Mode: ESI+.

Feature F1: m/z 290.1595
55.0553:6[C4H7+] 57.0710:17[C4H9+] 69.0708:8[C5H9+] 71.0501:2 73.0659:46[C4H9O+] 81.0707:7[C6H9+] 83.0862:2 85.0657:24[C5H9O+] 95.0863:9[C7H11+ (C6H13NO6 lost)] 97.1019:5[C7H13+ (C6H11NO6 lost)] 99.0446:2 101.0605:64[C5H9O2+ (C8H15NO4 lost)] 102.0635:3 105.0705:17[C8H9+ (C5H15NO6 lost)] 109.1016:7[C8H13+ (C5H11NO6 lost)] 113.0599:5[C6H9O2+ (C7H15NO4 lost)] 115.0756:7[C6H11O2+ (C7H13NO4 lost)] 119.0858:2 121.1012:2 123.1170:2 129.0551:3 143.0707:100 144.0739:8 157.0858:2 157.1223:7[C9H17O2+ (C4H7NO4 lost)] 185.1178:27[C10H17O3+ (C3H7NO3 lost)]
Assignment: Likely formula C13H20O6 ([M+NH4]+, ion C13H24NO6+). It comes off at 647 s.

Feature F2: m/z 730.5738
57.0711:10[C4H9+] 67.0553:14[C5H7+] 69.0346:7[C4H5O+] 69.0709:20[C5H9+] 71.0866:11[C5H11+] 81.0708:22[C6H9+] 83.0864:22[C6H11+] 85.1020:8[C6H13+] 93.0707:10[C7H9+] 95.0864:25[C7H11+] 97.0657:10[C6H9O+] 97.1020:18[C7H13+] 107.0861:7[C8H11+] 109.1018:16[C8H13+] 111.1173:9[C8H15+] 121.1018:17[C9H13+] 123.1172:6[C9H15+] 135.1172:14[C10H15+] 149.1326:8[C11H17+] 265.2521:6[C18H33O+] 294.3159:14[C20H40N+] 307.2999:9[C21H39O+] 339.2897:100[C21H39O3+] 340.2932:23 364.2611:7[C18H39NO4P+] 367.3207:35[C23H43O3+] 368.3242:9 392.2924:16[C20H43NO4P+]
Assignment: Composition C41H81NO7P+; not identified further. Class: Glycerophospholipids. It comes off at 652 s.

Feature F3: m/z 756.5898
57.0345:3 57.0709:9[C4H9+] 67.0551:10[C5H7+] 69.0345:6[C4H5O+] 69.0709:16[C5H9+] 71.0865:10[C5H11+] 81.0708:18[C6H9+] 83.0864:20[C6H11+] 85.1018:8[C6H13+] 93.0707:8[C7H9+] 95.0864:27[C7H11+] 97.0654:4 97.1019:19[C7H13+] 101.0604:4 105.0704:6[C8H9+] 107.0861:6[C8H11+] 109.1019:16[C8H13+] 111.1172:8[C8H15+] 121.1017:12[C9H13+] 123.1177:7[C9H15+] 135.1173:8[C10H15+] 149.1327:6[C11H17+] 292.2993:12[C20H38N+] 367.3208:100[C23H43O3+] 368.3238:25 390.2749:12 398.2427:16 542.3428:13
Assignment: Likely formula C43H82NO7P ([M+H]+, ion C43H83NO7P+). It comes off at 654 s.

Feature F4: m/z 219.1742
69.0709:2[C5H9+ (C10H14O lost)] 73.0658:7[C4H9O+ (C11H14 lost)] 95.0864:3[C7H11+ (C8H12O lost)] 101.0241:4 101.0605:5 105.0706:4[C8H9+ (C7H14O lost)] 109.1018:3[C8H13+ (C7H10O lost)] 119.0859:4[C9H11+ (C6H12O lost)] 121.0289:9 121.0652:5[C8H9O+ (C7H14 lost)] 121.1013:2[C9H13+ (C6H10O lost)] 123.1177:2[C9H15+ (C6H8O lost)] 129.0550:3 131.0858:2[C10H11+ (C5H12O lost)] 133.1021:3[C10H13+ (C5H10O lost)] 134.9566:2 135.1173:9[C10H15+ (C5H8O lost)] 147.1167:2[C11H15+ (C4H8O lost)] 159.1171:18[C12H15+ (C3H8O lost)] 160.1204:2 161.1328:4[C12H17+ (C3H6O lost)] 180.0659:2 187.1119:2 203.1435:6[C14H19O+ (CH4 lost)] 203.1797:5 205.1591:37[C14H21O+ (CH2 lost)] 206.1628:4 219.1746:100[C15H23O+ (precursor)]
Assignment: Composition C15H23O+; not identified further. It comes off at 655 s.
Structure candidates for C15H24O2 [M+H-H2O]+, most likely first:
- 2,6-di-tert-butyl-4-methoxyphenol, COc1cc(C(C)(C)C)c(O)c(C(C)(C)C)c1: 0.12
- 3,5-Di-tert-butyl-4-hydroxybenzyl alcohol, CC(C)(C)c1cc(CO)cc(C(C)(C)C)c1O: 0.10
- something else: 0.78

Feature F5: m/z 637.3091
141.0532:1[C5H10NaO3+] 156.0783:1[C9H11NNa+] 266.1163:1[C15H17NNaO2+] 284.1259:1[C15H19NNaO3+] 302.1360:1 358.1630:7[C18H25NNaO5+] 359.1678:2 376.1733:3[C18H27NNaO6+] 402.1895:6[C20H29NNaO6+] 403.1910:2 537.2571:23[C28H38N2NaO7+ (C5H8O2 lost)] 538.2592:7 539.2639:1 565.2520:5[C29H38N2NaO8+ (C4H8O lost)] 566.2529:1 637.3094:100[C33H46N2NaO9+ (precursor)]
Assignment: Likely formula C33H46N2O9 ([M+Na]+, ion C33H46N2NaO9+). It comes off at 656 s.

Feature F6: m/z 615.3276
134.0970:100[C9H12N+] 135.1003:9 234.1489:15[C14H20NO2+] 235.1522:2 262.1438:15[C15H20NO3+] 263.1471:3
Assignment: Composition C33H47N2O9+; not identified further. This ion alone may not settle the call. It comes off at 657 s.

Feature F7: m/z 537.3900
73.0658:3 76.0403:4[C2H6NO2+] 101.0605:5[C5H9O2+] 105.0705:3 115.0758:5[C6H11O2+] 143.0708:6 158.0817:2 227.1434:3 282.2786:4 319.2416:4 335.2377:7 337.2530:15 338.2566:4 353.2483:2 355.2634:14 356.2671:4 366.2799:3 412.2845:15[C23H40O6+•] 413.2888:4 414.3010:3 430.2953:12 431.2988:4 484.3423:100[C30H46NO4+ (2 H2O + NH3 lost)] 485.3456:36 486.3488:5 502.3530:64[C30H48NO5+ (H2O + NH3 lost)] 503.3561:24 504.3616:4
Assignment: Likely formula C30H49NO6 ([M+NH4]+, ion C30H53N2O6+). It comes off at 657 s.

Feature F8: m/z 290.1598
55.0553:6[C4H7+] 57.0709:21[C4H9+] 69.0708:6[C5H9+] 73.0658:35[C4H9O+] 81.0708:2 85.0657:14[C5H9O+] 101.0604:56[C5H9O2+ (C8H15NO4 lost)] 105.0706:18[C8H9+ (C5H15NO6 lost)] 109.0654:42[C7H9O+ (C6H15NO5 lost)] 110.0689:5 113.0599:2 115.0757:6[C6H11O2+ (C7H13NO4 lost)] 117.0549:6[C5H9O3+ (C8H15NO3 lost)] 119.0858:6[C9H11+ (C4H13NO6 lost)] 129.0553:12[C6H9O3+ (C7H15NO3 lost)] 143.0707:100 144.0741:10 147.0649:8[C6H11O4+ (C7H13NO2 lost)] 157.1225:9[C9H17O2+ (C4H7NO4 lost)] 159.0658:3 185.1178:32[C10H17O3+ (C3H7NO3 lost)] 211.1121:6 211.1321:2 249.2321:10
Assignment: Likely formula C13H20O6 ([M+NH4]+, ion C13H24NO6+). It comes off at 658 s.

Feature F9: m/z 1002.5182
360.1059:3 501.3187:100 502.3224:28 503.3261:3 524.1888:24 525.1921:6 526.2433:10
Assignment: Not annotated. It comes off at 660 s.

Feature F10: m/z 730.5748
57.0710:9[C4H9+] 67.0553:14[C5H7+] 69.0709:21[C5H9+] 71.0866:8[C5H11+] 79.0552:6[C6H7+] 81.0708:22[C6H9+] 83.0864:23[C6H11+] 93.0708:7[C7H9+] 95.0864:22[C7H11+] 97.0656:10[C6H9O+] 97.1019:19[C7H13+] 107.0861:8[C8H11+] 109.1018:16[C8H13+] 111.1174:10[C8H15+] 121.1016:17[C9H13+] 123.1172:8[C9H15+] 135.1172:16[C10H15+] 149.1328:8[C11H17+] 266.2845:5[C18H36N+] 294.3161:14[C20H40N+] 307.2994:9[C21H39O+] 339.2897:100[C21H39O3+] 340.2931:22 364.2607:7[C18H39NO4P+] 367.3207:33[C23H43O3+] 368.3241:8 392.2923:16[C20H43NO4P+] 526.3132:8
Assignment: Composition C41H81NO7P+; not identified further. Class: Glycerophospholipids. It comes off at 663 s.

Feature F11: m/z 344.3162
60.0455:100[C2H6NO+] 69.0710:3 71.0866:3 73.0657:2 81.0708:4 83.0865:4 88.0766:60[C4H10NO+] 89.0606:5 89.0799:3 90.0558:2 95.0864:5[C7H11+] 97.1021:3 101.0605:3 109.1016:4 115.0758:3 121.0654:8[C8H9O+] 133.0866:2 143.0706:3 252.2683:3 264.2686:5[C18H34N+ (C2H8O3 lost)] 270.2798:7[C17H36NO+ (C3H6O2 lost)] 282.2794:50[C18H36NO+ (C2H6O2 lost)] 283.2830:12 300.2900:46[C18H38NO2+ (C2H4O lost)] 301.2934:9 308.2953:2 326.3054:5[C20H40NO2+ (H2O lost)] 344.3159:13[C20H42NO3+ (precursor)]
Assignment: Composition C20H42NO3+; not identified further. It comes off at 665 s.
Structure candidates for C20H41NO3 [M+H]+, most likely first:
- 4-(hydroxymethyl)-2-methyl-6-tetradecyl-1,3-oxazinan-5-ol, CCCCCCCCCCCCCCC1OC(C)NC(CO)C1O: 0.39
- something else: 0.61

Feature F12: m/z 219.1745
69.0709:3[C5H9+ (C10H14O lost)] 71.0866:2[C5H11+ (C10H12O lost)] 73.0659:7[C4H9O+ (C11H14 lost)] 95.0863:4[C7H11+ (C8H12O lost)] 101.0241:2 101.0605:7 105.0707:4[C8H9+ (C7H14O lost)] 107.0861:2[C8H11+ (C7H12O lost)] 109.1017:4[C8H13+ (C7H10O lost)] 111.0807:2[C7H11O+ (C8H12 lost)] 119.0859:3[C9H11+ (C6H12O lost)] 121.0289:12 121.0652:4[C8H9O+ (C7H14 lost)] 121.1018:2[C9H13+ (C6H10O lost)] 123.1175:2[C9H15+ (C6H8O lost)] 129.0551:4 133.1016:3[C10H13+ (C5H10O lost)] 135.1173:6[C10H15+ (C5H8O lost)] 147.1173:3[C11H15+ (C4H8O lost)] 150.9514:2 159.1170:9[C12H15+ (C3H8O lost)] 161.1325:4[C12H17+ (C3H6O lost)] 180.0661:2 203.1433:5[C14H19O+ (CH4 lost)] 203.1795:4 205.1591:39[C14H21O+ (CH2 lost)] 206.1626:4 219.1746:100[C15H23O+ (precursor)]
Assignment: Composition C15H23O+; not identified further. It comes off at 666 s.
Structure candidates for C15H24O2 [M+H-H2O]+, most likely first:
- 2,6-di-tert-butyl-4-methoxyphenol, COc1cc(C(C)(C)C)c(O)c(C(C)(C)C)c1: 0.12
- 3,5-Di-tert-butyl-4-hydroxybenzyl alcohol, CC(C)(C)c1cc(CO)cc(C(C)(C)C)c1O: 0.10
- something else: 0.78

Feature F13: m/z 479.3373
69.0708:11[C5H9+] 73.0659:19[C4H9O+] 81.0708:11[C6H9+] 83.0863:11[C6H11+] 95.0864:14[C7H11+] 100.1129:16 101.0605:29[C5H9O2+] 105.0706:13[C8H9+] 109.1020:11[C8H13+] 115.0758:36[C6H11O2+] 127.0756:12[C7H11O2+] 143.0706:42 171.1022:9[C9H15O3+] 245.1544:11[C16H21O2+] 317.2266:11 335.2373:52 336.2408:16 339.2898:99[C21H39O3+ (C7H8O3 lost)] 340.2933:16 353.2477:62 354.2504:17 371.2588:20 383.0772:13 425.3051:32[C28H41O3+ (3 H2O lost)] 426.3064:11 443.3157:100[C28H43O4+ (2 H2O lost)] 444.3179:27 461.3273:19[C28H45O5+ (H2O lost)]
Assignment: Likely formula C28H46O6 ([M+H]+, ion C28H47O6+). It comes off at 668 s.

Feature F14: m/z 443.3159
73.0659:42[C4H9O+] 81.0709:26[C6H9+] 89.0604:20 95.0867:33[C7H11+] 100.1128:44 101.0606:69[C5H9O2+] 105.0706:60[C8H9+] 107.0860:25[C8H11+] 109.1017:18[C8H13+] 115.0758:46[C6H11O2+] 119.0861:19[C9H11+] 121.1016:23[C9H13+] 127.0758:37[C7H11O2+] 143.0706:49 147.1170:21[C11H15+] 211.1484:19[C16H19+] 245.1540:25[C16H21O2+ (C12H22O2 lost)] 247.1694:21[C16H23O2+ (C12H20O2 lost)] 335.2369:68 337.2516:22 353.2475:77[C24H33O2+ (C4H10O2 lost)] 354.2513:21 355.2635:100[C24H35O2+ (C4H8O2 lost)] 356.2663:24 371.2589:32[C24H35O3+ (C4H8O lost)] 425.3034:20 441.2612:45 443.3169:92[C28H43O4+ (precursor)]
Assignment: Composition C28H43O4+; not identified further. Class: Steroids and steroid derivatives. It comes off at 668 s.
Structure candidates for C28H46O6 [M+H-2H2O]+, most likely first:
- CC(CCC(=O)OCC=CCO)C1CCC2C3C(O)CC4CC(O)CCC4(C)C3CC(O)C12C: 0.14
- something else: 0.86

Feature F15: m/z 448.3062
73.0658:20[C4H9O+] 74.0975:29[C4H12N+] 76.0403:16[C2H6NO2+] 97.1020:8[C7H13+] 100.1129:14[C6H14N+] 101.0605:21[C5H9O2+] 105.0707:11[C8H9+] 111.0445:18[C6H7O2+] 115.0758:41[C6H11O2+] 129.0552:18[C6H9O3+] 141.0913:7[C8H13O2+] 143.0707:100 143.1070:12[C8H15O2+] 144.0743:7 158.0810:8[C7H12NO3+] 183.1024:14[C10H15O3+] 199.0602:13[C9H11O5+] 201.1127:18[C10H17O4+] 209.1334:11[C16H17+] 213.1642:9[C16H21+] 227.1439:18[C16H19O+] 271.1181:14 319.2427:24[C24H31+ (C2H11NO5 lost)] 320.2457:7 337.2525:45[C24H33O+ (C2H9NO4 lost)] 338.2563:11 412.2858:38[C26H38NO3+ (2 H2O lost)] 413.2878:9
Assignment: Composition C26H42NO5+; not identified further. It comes off at 670 s.

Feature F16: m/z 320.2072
71.0502:11[C4H7O+] 73.0658:41[C4H9O+] 89.0606:100[C4H9O2+] 90.0639:5 105.0706:6[C8H9+] 115.0759:14[C6H11O2+] 143.0708:93 143.1071:31[C8H15O2+ (C7H15NO4 lost)] 144.0741:8 144.1102:3 161.1175:15[C8H17O3+ (C7H13NO3 lost)] 187.0609:2
Assignment: Likely formula C15H26O6 ([M+NH4]+, ion C15H30NO6+). It comes off at 670 s.

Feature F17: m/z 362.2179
55.0553:11[C4H7+] 57.0711:7[C4H9+] 69.0709:10[C5H9+] 71.0502:9[C4H7O+] 73.0659:25[C4H9O+] 81.0708:7[C6H9+] 83.0863:4[C6H11+] 85.0656:13[C5H9O+] 95.0862:6[C7H11+] 97.1020:66[C7H13+] 98.1052:6 101.0238:9[C4H5O3+] 101.0605:26[C5H9O2+] 105.0706:22[C8H9+] 115.0396:5[C5H7O3+] 115.0758:69[C6H11O2+] 115.1122:6[C7H15O+] 116.0791:5 121.0654:12[C8H9O+] 127.0759:9[C7H11O2+] 129.0552:6[C6H9O3+] 141.0914:10[C8H13O2+] 143.0708:100 143.1071:6[C8H15O2+] 144.0742:7 171.1019:6[C9H15O3+ (C8H17NO4 lost)] 185.1175:18[C10H17O3+ (C7H15NO4 lost)] 187.0976:7[C9H15O4+ (C8H17NO3 lost)]
Assignment: Likely formula C17H28O7 ([M+NH4]+, ion C17H32NO7+). It comes off at 672 s.

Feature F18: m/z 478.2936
67.0553:9[C5H7+] 69.0710:13[C5H9+] 73.0660:10[C4H9O+] 81.0709:16[C6H9+] 83.0864:15[C6H11+] 89.0606:10[C4H9O2+] 90.0559:29[C3H8NO2+] 95.0864:20[C7H11+] 97.1021:8[C7H13+] 100.1131:14[C6H14N+] 101.0605:16[C5H9O2+] 105.0707:9[C8H9+] 109.1018:13[C8H13+] 115.0758:22[C6H11O2+] 121.1021:9[C9H13+] 143.0708:31 319.2425:10[C17H36O3P+ (C6H9NO4 lost)] 335.2380:12 337.2780:100 338.2808:26 339.2895:58[C21H39O3+ (C2H6NO4P lost)] 353.2482:15[C17H38O5P+ (C6H7NO2 lost)] 355.2635:12[C17H40O5P+ (C6H5NO2 lost)] 426.3011:35 427.3058:9 443.3157:23 444.3120:36 445.3154:8
Assignment: lysophosphatidylethanolamine; LPE 18:2; C23H44NO7P; [M+H]+. It comes off at 673 s.

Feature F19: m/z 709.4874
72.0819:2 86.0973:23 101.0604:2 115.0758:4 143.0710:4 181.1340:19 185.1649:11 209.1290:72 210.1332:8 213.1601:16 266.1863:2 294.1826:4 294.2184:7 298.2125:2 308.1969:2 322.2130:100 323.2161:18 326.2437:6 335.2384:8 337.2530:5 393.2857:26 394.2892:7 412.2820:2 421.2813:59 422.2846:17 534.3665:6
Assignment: No confident match or formula. It comes off at 674 s.

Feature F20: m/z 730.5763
57.0711:9[C4H9+] 67.0552:12[C5H7+] 69.0345:6[C4H5O+] 69.0710:20[C5H9+] 71.0865:9[C5H11+] 81.0708:21[C6H9+] 83.0864:24[C6H11+] 85.1020:6[C6H13+] 93.0707:7[C7H9+] 95.0863:23[C7H11+] 97.0657:9[C6H9O+] 97.1019:19[C7H13+] 107.0862:9[C8H11+] 109.1018:14[C8H13+] 111.1173:10[C8H15+] 121.1017:15[C9H13+] 123.1173:6[C9H15+] 134.0968:7[C9H12N+] 135.1174:14[C10H15+] 149.1325:7[C11H17+] 294.3157:14[C20H40N+] 307.3003:9[C21H39O+] 339.2898:100[C21H39O3+] 340.2933:23 364.2617:7[C18H39NO4P+] 367.3210:31[C23H43O3+] 368.3246:8 392.2922:17[C20H43NO4P+]
Assignment: Composition C41H81NO7P+; not identified further. It comes off at 674 s.

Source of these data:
Species: Fusarium fujikuroi
Acquired on: Q Exactive
Treatment: conditioned medium of R. solanacearum ΔrmyA mutant (no ralsolamycin)
Medium: high-nitrogen ICI medium (60 mM NH4NO3)
Material: culture extract
Study: Fusarium
